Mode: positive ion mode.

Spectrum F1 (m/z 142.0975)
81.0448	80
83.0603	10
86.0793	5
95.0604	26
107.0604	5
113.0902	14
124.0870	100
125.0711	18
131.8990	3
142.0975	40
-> C6H11N3O, seen as [M+H]+. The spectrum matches Histidinol, NC(CO)Cc1cnc[nH]1 (MSI level 2). RT = 5.9 min.
Peak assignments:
- m/z 142.0975 C6H12N3O+ (precursor)
- m/z 125.0711 C6H9N2O+
- m/z 124.0870 C6H10N3+
- m/z 107.0604 C6H7N2+
- m/z 95.0604 C5H7N2+
- m/z 83.0603 C4H7N2+ from *Cc1cnc[nH]1
- m/z 81.0448 C4H5N2+ from *Cc1cnc[nH]1

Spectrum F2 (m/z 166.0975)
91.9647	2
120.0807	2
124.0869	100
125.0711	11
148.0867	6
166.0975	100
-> Composition C8H12N3O+; not identified further. Likely class: Organonitrogen compounds. (p = 1.00). RT = 5.9 min.
Peak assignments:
- m/z 166.0975 C8H12N3O+ (precursor)
- m/z 148.0867 C8H10N3+
- m/z 125.0711 C6H9N2O+
- m/z 124.0869 C6H10N3+

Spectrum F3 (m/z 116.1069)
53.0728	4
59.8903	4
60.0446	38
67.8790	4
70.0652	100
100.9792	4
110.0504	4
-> Composition C6H14NO+; not identified further. (p = 0.99). RT = 5.9 min.
Peak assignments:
- m/z 70.0652 C4H8N+
- m/z 60.0446 C2H6NO+

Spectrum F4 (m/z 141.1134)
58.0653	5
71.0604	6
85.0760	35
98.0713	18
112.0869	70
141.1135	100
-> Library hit: Methenamine; C6H12N4; [M+H]+; C1N2CN3CN1CN(C2)C3. RT = 6.1 min.
Peak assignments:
- m/z 141.1135 C6H13N4+ (precursor)
- m/z 112.0869 C5H10N3+
- m/z 98.0713 C4H8N3+
- m/z 85.0760 C4H9N2+
- m/z 71.0604 C3H7N2+
- m/z 58.0653 C3H8N+

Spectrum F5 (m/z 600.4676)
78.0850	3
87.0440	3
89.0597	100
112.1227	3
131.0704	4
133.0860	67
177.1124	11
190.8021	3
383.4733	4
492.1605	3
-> Polidocanol, CCCCCCCCCCCCOCCOCCOCCOCCOCCOCCOCCOCCOCCO or a close isomer (C30H62O10, [M+NH4]+). (p = 0.97). RT = 5.9 min.
Possible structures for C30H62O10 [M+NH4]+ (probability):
- Polidocanol, CCCCCCCCCCCCOCCOCCOCCOCCOCCOCCOCCOCCOCCO: 43%
- none of these: 57%
Peak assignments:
- m/z 177.1124 C8H17O4+
- m/z 133.0860 C6H13O3+
- m/z 131.0704 C6H11O3+
- m/z 89.0597 C4H9O2+

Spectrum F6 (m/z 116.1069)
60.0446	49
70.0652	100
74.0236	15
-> Composition C6H14NO+; not identified further. (p = 1.00). RT = 6.0 min.
Peak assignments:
- m/z 70.0652 C4H8N+
- m/z 60.0446 C2H6NO+

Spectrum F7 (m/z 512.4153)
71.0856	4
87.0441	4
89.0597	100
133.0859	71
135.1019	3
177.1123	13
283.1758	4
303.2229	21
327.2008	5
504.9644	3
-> Ion C26H58NO8+, likely [M+NH4]+ of C26H54O8; structure open. Likely class: Organooxygen compounds. (p = 0.92). RT = 6.0 min.
Possible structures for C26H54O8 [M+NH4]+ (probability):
- Dodecylheptaglycol, CCCCCCCCCCCCOCCOCCOCCOCCOCCOCCOCCO: 16%
- CCCCCCCCCCC(C)OCCOCCOCCOCCOCCOCCOCCO (in silico): 4%
- none of these: 80%
Peak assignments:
- m/z 327.2008 C14H31O8+
- m/z 177.1123 C8H17O4+
- m/z 133.0859 C6H13O3+
- m/z 89.0597 C4H9O2+
- m/z 87.0441 C4H7O2+
- m/z 71.0856 C5H11+

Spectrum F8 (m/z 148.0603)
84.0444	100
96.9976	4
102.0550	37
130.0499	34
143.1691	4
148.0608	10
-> C5H9NO4, seen as [M+H]+; assigned to glutamic acid, NC(CCC(=O)O)C(=O)O. (p = 0.93). RT = 5.8 min.
Possible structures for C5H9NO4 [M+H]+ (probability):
- glutamic acid, NC(CCC(=O)O)C(=O)O: 93%
- none of these: 7%
Peak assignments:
- m/z 148.0608 C5H10NO4+ (precursor)
- m/z 130.0499 C5H8NO3+
- m/z 102.0550 C4H8NO2+
- m/z 84.0444 C4H6NO+

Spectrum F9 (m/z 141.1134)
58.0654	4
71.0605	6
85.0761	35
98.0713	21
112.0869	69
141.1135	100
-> Level 2: Methenamine | C6H12N4 | [M+H]+ | C1N2CN3CN1CN(C2)C3. RT = 5.9 min.
Peak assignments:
- m/z 141.1135 C6H13N4+ (precursor)
- m/z 112.0869 C5H10N3+
- m/z 98.0713 C4H8N3+
- m/z 85.0761 C4H9N2+
- m/z 71.0605 C3H7N2+
- m/z 58.0654 C3H8N+

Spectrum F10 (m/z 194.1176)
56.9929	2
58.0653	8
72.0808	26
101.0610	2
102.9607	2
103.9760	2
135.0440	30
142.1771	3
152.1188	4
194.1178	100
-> Ion C11H16NO2+, likely [M+H]+ of C11H15NO2; structure open. (p = 0.93). RT = 6.1 min.
Peak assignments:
- m/z 194.1178 C11H16NO2+ (precursor)
- m/z 135.0440 C8H7O2+
- m/z 72.0808 C4H10N+
- m/z 58.0653 C3H8N+

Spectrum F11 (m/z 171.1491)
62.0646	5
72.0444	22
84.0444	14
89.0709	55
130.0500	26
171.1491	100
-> Ion C9H19N2O+, likely [M+H]+ of C9H18N2O; structure open. (p = 0.94). RT = 6.1 min.
Peak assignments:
- m/z 171.1491 C9H19N2O+ (precursor)
- m/z 89.0709 C3H9N2O+
- m/z 84.0444 C4H6NO+
- m/z 72.0444 C3H6NO+

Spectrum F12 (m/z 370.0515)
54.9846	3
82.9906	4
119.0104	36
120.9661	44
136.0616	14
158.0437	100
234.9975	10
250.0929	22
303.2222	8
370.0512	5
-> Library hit: adenosine 5'-monophosphate; C10H14N5O7P; [M+Na]+; Nc1ncnc2c1ncn2C1OC(COP(=O)(O)O)C(O)C1O. RT = 5.9 min.
Peak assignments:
- m/z 370.0512 C10H14N5NaO7P+ (precursor)
- m/z 234.9975 C5H9NaO7P+
- m/z 158.0437 C5H5N5Na+
- m/z 136.0616 C5H6N5+ protonated adenine
- m/z 119.0104 C5H4NaO2+

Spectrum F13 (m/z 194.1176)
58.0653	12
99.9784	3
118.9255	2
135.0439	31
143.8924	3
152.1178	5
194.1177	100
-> Ion C11H16NO2+, likely [M+H]+ of C11H15NO2; structure open. (p = 0.96). RT = 5.9 min.
Peak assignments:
- m/z 194.1177 C11H16NO2+ (precursor)
- m/z 135.0439 C8H7O2+
- m/z 58.0653 C3H8N+

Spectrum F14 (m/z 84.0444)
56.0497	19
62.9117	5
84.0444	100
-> Composition C4H6NO+; not identified further. May be an in-source fragment. (p = 0.91). RT = 5.9 min.
Peak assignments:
- m/z 84.0444 C4H6NO+ (precursor)
- m/z 56.0497 C3H6N+

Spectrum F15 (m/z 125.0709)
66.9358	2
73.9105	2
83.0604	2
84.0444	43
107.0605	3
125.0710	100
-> Composition C6H9N2O+; not identified further. (p = 1.00). RT = 6.0 min.
Peak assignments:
- m/z 125.0710 C6H9N2O+ (precursor)
- m/z 107.0605 C6H7N2+
- m/z 84.0444 C4H6NO+
- m/z 83.0604 C4H7N2+

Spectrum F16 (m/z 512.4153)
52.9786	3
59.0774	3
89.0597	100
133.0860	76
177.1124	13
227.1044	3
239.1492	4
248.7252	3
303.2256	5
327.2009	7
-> Ion C26H58NO8+, likely [M+NH4]+ of C26H54O8; structure open. (p = 0.95). RT = 5.9 min.
Possible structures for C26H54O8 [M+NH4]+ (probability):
- Dodecylheptaglycol, CCCCCCCCCCCCOCCOCCOCCOCCOCCOCCOCCO: 30%
- CCCCCCCCCCC(C)OCCOCCOCCOCCOCCOCCOCCO (in silico): 5%
- none of these: 65%
Peak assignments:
- m/z 327.2009 C14H31O8+
- m/z 177.1124 C8H17O4+
- m/z 133.0860 C6H13O3+
- m/z 89.0597 C4H9O2+

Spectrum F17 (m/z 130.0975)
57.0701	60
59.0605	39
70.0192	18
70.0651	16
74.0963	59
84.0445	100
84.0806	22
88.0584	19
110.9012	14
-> Composition C5H12N3O+; not identified further. (p = 0.99). RT = 5.9 min.
Peak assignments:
- m/z 84.0445 C4H6NO+
- m/z 74.0963 C4H12N+
- m/z 70.0651 C4H8N+
- m/z 59.0605 C2H7N2+
- m/z 57.0701 C4H9+

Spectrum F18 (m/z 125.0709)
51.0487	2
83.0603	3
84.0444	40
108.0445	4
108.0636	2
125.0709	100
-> Composition C6H9N2O+; not identified further. (p = 0.99). RT = 6.1 min.
Peak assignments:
- m/z 125.0709 C6H9N2O+ (precursor)
- m/z 108.0445 C6H6NO+
- m/z 84.0444 C4H6NO+
- m/z 83.0603 C4H7N2+

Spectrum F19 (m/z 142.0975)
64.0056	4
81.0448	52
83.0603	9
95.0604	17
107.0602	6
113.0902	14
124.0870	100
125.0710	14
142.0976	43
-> [M+H]+, C6H11N3O, NC(CO)Cc1cnc[nH]1, Histidinol [level 2]. RT = 6.0 min.
Peak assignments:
- m/z 142.0976 C6H12N3O+ (precursor)
- m/z 125.0710 C6H9N2O+
- m/z 124.0870 C6H10N3+
- m/z 107.0602 C6H7N2+
- m/z 95.0604 C5H7N2+
- m/z 83.0603 C4H7N2+ from *Cc1cnc[nH]1
- m/z 81.0448 C4H5N2+ from *Cc1cnc[nH]1

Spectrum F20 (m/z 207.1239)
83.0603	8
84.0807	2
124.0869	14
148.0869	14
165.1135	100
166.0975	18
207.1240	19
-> Ion C10H15N4O+, likely [M+H]+ of C10H14N4O; structure open. (p = 0.81). RT = 6.2 min.
Peak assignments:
- m/z 207.1240 C10H15N4O+ (precursor)
- m/z 166.0975 C8H12N3O+
- m/z 165.1135 C8H13N4+
- m/z 148.0869 C8H10N3+
- m/z 124.0869 C6H10N3+
- m/z 83.0603 C4H7N2+

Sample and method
Organism or sample type: Komagataella phaffii
MS platform: Q Exactive HF
Method: HILIC BEH Amide, positive mode, ddMS2, Q Exactive HF
Carbon isotope: 12C (unlabelled)
Study: Komagataella phaffii metabolites BEH Amide 10mM HCOONH4 15min
MassIVE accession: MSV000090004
